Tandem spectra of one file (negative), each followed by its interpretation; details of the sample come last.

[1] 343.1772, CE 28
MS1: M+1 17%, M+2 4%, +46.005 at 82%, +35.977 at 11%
57.035:18[C3H5O-] 59.014:100[C2H3O2-] 68.995:8 71.013:6[C3H3O2-] 73.029:7[C3H5O2-] 87.009:16[C3H3O3-] 95.051:5[C6H7O-] 97.066:11[C6H9O-] 99.045:10[C5H7O2-] 112.986:21 113.061:10[C6H9O2-] 127.041:6[C6H7O3-] 153.092:5[C9H13O2- (loss of C8H14O5)] 171.103:9[C9H15O3- (loss of C8H12O4)] 213.989:8 285.171:6[C15H25O5- (loss of C2H2O2)] 297.134:6[C15H21O6- (loss of C2H6O)] 343.176:12[precursor]
Call: The ion is C17H27O7-. This ion alone may not settle the call. RT = 102 s

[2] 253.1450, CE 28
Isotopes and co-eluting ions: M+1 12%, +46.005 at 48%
57.035:19[C3H5O- (loss of C11H16O3)] 59.014:6[C2H3O2- (loss of C12H18O2)] 97.066:5[C6H9O- (loss of C8H12O3)] 99.082:21[C6H11O- (loss of C8H10O3)] 101.025:20[C4H5O3- (loss of C10H16O)] 166.064:5 179.144:9[C12H19O- (loss of C2H2O3)] 191.145:29[C13H19O- (loss of CH2O3)] 197.155:28[C12H21O2- (loss of C2O2)] 207.139:17[C13H19O2- (loss of CH2O2)] 209.120:6 209.155:100[C13H21O2- (loss of CO2)] 217.262:5 217.850:8 221.083:5 223.134:51[C13H19O3- (loss of CH2O)] 235.133:5 253.144:79[precursor]
Call: The ion is C14H21O4-. RT = 108 s

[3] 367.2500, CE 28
57.035:10[C3H5O-] 59.014:12[C2H3O2-] 61.988:7 82.929:7 83.050:8[C5H7O-] 112.986:7 217.274:12 323.261:38[C20H35O3- (loss of CO2)] 325.242:9 336.855:6 349.236:7 367.250:100[precursor]
Call: The ion is C21H35O5-. RT = 125 s

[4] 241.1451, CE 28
57.035:14[C3H5O- (loss of C10H16O3)] 59.014:13[C2H3O2- (loss of C11H18O2)] 83.050:6[C5H7O- (loss of C8H14O3)] 87.009:22[C3H3O3- (loss of C10H18O)] 97.066:7[C6H9O- (loss of C7H12O3)] 109.066:6[C7H9O- (loss of C6H12O3)] 120.914:6 126.871:5 153.091:9 169.117:5 197.119:14[C11H17O3- (loss of C2H4O)] 197.155:100[C12H21O2- (loss of CO2)] 223.132:8 241.145:55[precursor]
Call: The ion is C13H21O4-. RT = 126 s

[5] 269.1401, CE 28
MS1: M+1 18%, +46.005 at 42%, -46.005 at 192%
57.035:10[C3H5O-] 59.014:16[C2H3O2-] 83.014:8[C4H3O2- (loss of C10H18O3)] 101.061:9[C5H9O2- (loss of C9H12O3)] 111.082:10[C7H11O- (loss of C7H10O4)] 142.871:7 167.108:9[C10H15O2- (loss of C4H6O3)] 197.155:39[C12H21O2- (loss of C2O3)] 222.844:22 223.134:100[C13H19O3- (loss of CH2O2)] 223.839:38 224.807:8 225.148:7 225.188:11 227.165:10 239.820:7 251.166:9 269.140:30[precursor]
Call: The ion is C14H21O5-. This ion alone may not settle the call. RT = 127 s

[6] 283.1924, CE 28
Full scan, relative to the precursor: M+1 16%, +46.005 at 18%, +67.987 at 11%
57.035:4[C3H5O-] 59.014:3[C2H3O2-] 81.034:2[C5H5O-] 83.050:5[C5H7O-] 87.009:2[C3H3O3- (loss of C13H24O)] 99.046:3[C5H7O2- (loss of C11H20O2)] 109.975:1 127.040:2[C6H7O3- (loss of C10H20O)] 182.908:3 214.022:5 219.846:2 221.191:4[C15H25O- (loss of CH2O3)] 239.202:24[C15H27O2- (loss of CO2)] 265.181:16[C16H25O3- (loss of H2O)] 283.192:100[precursor]
Call: The ion is C16H27O4-. RT = 130 s

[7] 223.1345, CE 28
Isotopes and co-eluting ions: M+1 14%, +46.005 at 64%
129.020:2 134.971:2 164.836:2 166.064:7[C9H10O3-•] 176.837:7 177.903:4 179.108:6[C11H15O2- (loss of C2H4O)] 179.145:35[C12H19O- (loss of CO2)] 179.918:2 181.124:4[C11H17O2- (loss of C2H2O)] 191.109:2[C12H15O2- (loss of CH4O)] 195.139:8[C12H19O2- (loss of CO)] 223.134:100[precursor]
Call: The ion is C13H19O3-. RT = 132 s

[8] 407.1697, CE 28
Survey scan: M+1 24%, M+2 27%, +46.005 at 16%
57.035:8[C3H5O-] 61.988:10 68.995:29[CF3-] 74.977:5 80.068:5 87.009:7[C3H3O3-] 112.986:100[C2F3O2-]
Call: The ion is C19H26F3O6-. This ion alone may not settle the call. RT = 132 s

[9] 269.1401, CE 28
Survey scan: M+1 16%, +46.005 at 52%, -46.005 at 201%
57.035:18[C3H5O-] 59.014:12[C2H3O2-] 73.029:10[C3H5O2- (loss of C11H16O3)] 112.986:8 125.873:14 168.080:12[C9H12O3-•] 176.833:7 197.154:26[C12H21O2- (loss of C2O3)] 214.239:22 221.842:8 222.841:12 223.134:100[C13H19O3- (loss of CH2O2)] 223.840:29 225.186:11 225.224:8 227.164:7 242.049:7 269.139:28[precursor]
Call: The ion is C14H21O5-. This ion alone may not settle the call. RT = 136 s

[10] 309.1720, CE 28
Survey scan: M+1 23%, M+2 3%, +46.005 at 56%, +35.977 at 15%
99.009:65[C4H3O3-] 132.983:5 152.085:29[C9H12O2-•] 155.107:4[C9H15O2- (loss of C8H10O3)] 162.106:5 171.101:4 179.107:5[C11H15O2- (loss of C6H10O3)] 208.111:6 209.155:79[C13H21O2- (loss of C4H4O3)] 216.230:7 219.175:11[C15H23O- (loss of C2H2O4)] 247.171:4[C16H23O2- (loss of CH2O3)] 252.100:4 265.181:11[C16H25O3- (loss of CO2)] 291.163:5 291.196:23 300.977:5 309.172:100[precursor]
Call: The ion is C17H25O5-. RT = 136 s

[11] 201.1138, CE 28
57.035:13[C3H5O- (loss of C7H12O3)] 59.014:26[C2H3O2- (loss of C8H14O2)] 73.029:6[C3H5O2- (loss of C7H12O2)] 87.009:61[C3H3O3- (loss of C7H14O)] 95.050:6[C6H7O- (loss of C4H10O3)] 99.045:13[C5H7O2- (loss of C5H10O2)] 99.926:27 103.004:7[C3H3O4- (loss of C7H14)] 113.061:18[C6H9O2- (loss of C4H8O2)] 116.929:31 137.042:6 139.113:46[C9H15O- (loss of CH2O3)] 154.985:6 157.087:12[C8H13O3- (loss of C2H4O)] 164.836:58 166.833:20 183.103:12[C10H15O3- (loss of H2O)] 201.112:100[precursor]
Call: The ion is C10H17O4-. RT = 137 s

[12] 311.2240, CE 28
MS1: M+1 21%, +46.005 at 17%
57.035:2[C3H5O-] 73.029:3[C3H5O2-] 101.061:2[C5H9O2-] 130.984:2 139.113:3[C9H15O- (loss of C9H16O3)] 158.979:3 171.103:6[C9H15O3- (loss of C9H16O)] 181.124:2[C11H17O2- (loss of C7H14O2)] 199.134:2[C11H19O3- (loss of C7H12O)] 211.134:3[C12H19O3- (loss of C6H12O)] 214.023:5 223.171:2[C14H23O2- (loss of C4H8O2)] 225.149:2 225.188:2 267.232:2 293.212:15[C18H29O3- (loss of H2O)] 300.971:3 311.224:100[precursor]
Call: The ion is C18H31O4-. Class: Fatty Acyls. RT = 139 s

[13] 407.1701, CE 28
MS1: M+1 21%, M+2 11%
61.988:10 63.052:4 68.995:42[CF3-] 112.986:100[C2F3O2-] 116.929:4 147.923:4 203.955:4 217.072:9[C9H13O6- (loss of C10H13F3)] 282.752:4 292.945:5 300.963:6
Call: The ion is C19H26F3O6-. This ion alone may not settle the call. RT = 141 s

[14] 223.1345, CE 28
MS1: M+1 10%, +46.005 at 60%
107.050:5[C7H7O- (loss of C6H12O2)] 129.020:7 145.880:5 164.838:4 166.064:8[C9H10O3-•] 176.837:6 177.903:11 179.108:14[C11H15O2- (loss of C2H4O)] 179.144:7[C12H19O- (loss of CO2)] 181.123:11[C11H17O2- (loss of C2H2O)] 195.139:15[C12H19O2- (loss of CO)] 205.123:6[C13H17O2- (loss of H2O)] 223.134:100[precursor]
Call: Ion C13H19O3-, likely [M-H]- of C13H20O3; structure open. RT = 141 s

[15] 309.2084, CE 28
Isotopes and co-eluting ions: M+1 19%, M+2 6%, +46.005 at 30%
83.050:6[C5H7O-] 94.132:6 99.009:9[C4H3O3-] 209.119:8[C12H17O3- (loss of C6H12O)] 209.154:12[C13H21O2- (loss of C5H8O2)] 219.175:6[C15H23O- (loss of C3H6O3)] 247.170:6 247.206:11 265.217:19[C17H29O2- (loss of CO2)] 291.197:63[C18H27O3- (loss of H2O)] 309.209:100[precursor]
Call: The ion is C18H29O4-. Class: Fatty Acyls. RT = 145 s

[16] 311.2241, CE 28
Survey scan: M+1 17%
57.035:2[C3H5O-] 59.014:3[C2H3O2-] 83.050:2[C5H7O-] 113.098:1[C7H13O- (loss of C11H18O3)] 139.113:6[C9H15O- (loss of C9H16O3)] 158.979:1 171.103:10[C9H15O3- (loss of C9H16O)] 185.119:1[C10H17O3- (loss of C8H14O)] 193.123:1[C12H17O2- (loss of C6H14O2)] 199.134:1[C11H19O3- (loss of C7H12O)] 211.134:3[C12H19O3- (loss of C6H12O)] 214.872:2 253.181:2[C15H25O3- (loss of C3H6O)] 265.219:1 267.232:2 269.212:19[C16H29O3- (loss of C2H2O)] 293.213:19[C18H29O3- (loss of H2O)] 311.224:100[precursor]
Call: Ion formula probably C18H31O4-. RT = 148 s

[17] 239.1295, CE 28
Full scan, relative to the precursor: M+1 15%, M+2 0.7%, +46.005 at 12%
57.035:3 68.995:6 101.061:5[C5H9O2- (loss of C8H10O2)] 109.066:3 111.082:3 112.986:16 135.081:3 151.114:2 154.064:25[C8H10O3-•] 167.145:11[C11H19O- (loss of C2O3)] 182.058:3 195.139:100[C12H19O2- (loss of CO2)] 195.160:2 196.143:4 239.129:16[precursor]
Call: The ion is C13H19O4-. RT = 149 s

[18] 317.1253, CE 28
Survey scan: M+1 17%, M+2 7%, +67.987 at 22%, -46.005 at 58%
57.035:42[C3H5O-] 59.014:68[C2H3O2-] 79.055:27[C6H7-] 87.009:87[C3H3O3-] 94.132:26 99.046:68[C5H7O2-] 112.986:65 113.062:35[C6H9O2-] 119.131:28 143.071:62[C7H11O3- (loss of C7H10O5)] 160.971:29 208.214:30 221.842:37 271.119:100[C13H19O6- (loss of CH2O2)] 300.957:40 317.124:38[precursor]
Call: The ion is C14H21O8-. RT = 150 s

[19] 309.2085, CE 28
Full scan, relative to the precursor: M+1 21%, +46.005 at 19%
83.050:6[C5H7O-] 124.046:5 131.001:5 137.098:12[C9H13O- (loss of C9H16O3)] 155.108:10[C9H15O2- (loss of C9H14O2)] 169.126:6 171.103:13[C9H15O3- (loss of C9H14O)] 208.110:7 216.220:6 216.242:7 247.208:7[C17H27O- (loss of CH2O3)] 265.217:16[C17H29O2- (loss of CO2)] 291.163:7 291.197:72[C18H27O3- (loss of H2O)] 300.986:6 309.208:100[precursor]
Call: The ion is C18H29O4-. RT = 155 s

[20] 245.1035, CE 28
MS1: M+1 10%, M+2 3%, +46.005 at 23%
59.014:45[C2H3O2- (loss of C9H14O4)] 71.013:14[C3H3O2- (loss of C8H14O4)] 87.009:94[C3H3O3- (loss of C8H14O3)] 129.056:13[C6H9O3- (loss of C5H8O3)] 180.990:31 185.082:31[C9H13O4- (loss of C2H4O2)] 217.274:29 245.103:100[precursor]
Call: The ion is C11H17O6-. RT = 159 s

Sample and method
Sample origin: Mus musculus
MS platform: Thermo Q Exactive HF hybrid Orbitrap
Medium: standard chow diet
Material: liver
Dataset: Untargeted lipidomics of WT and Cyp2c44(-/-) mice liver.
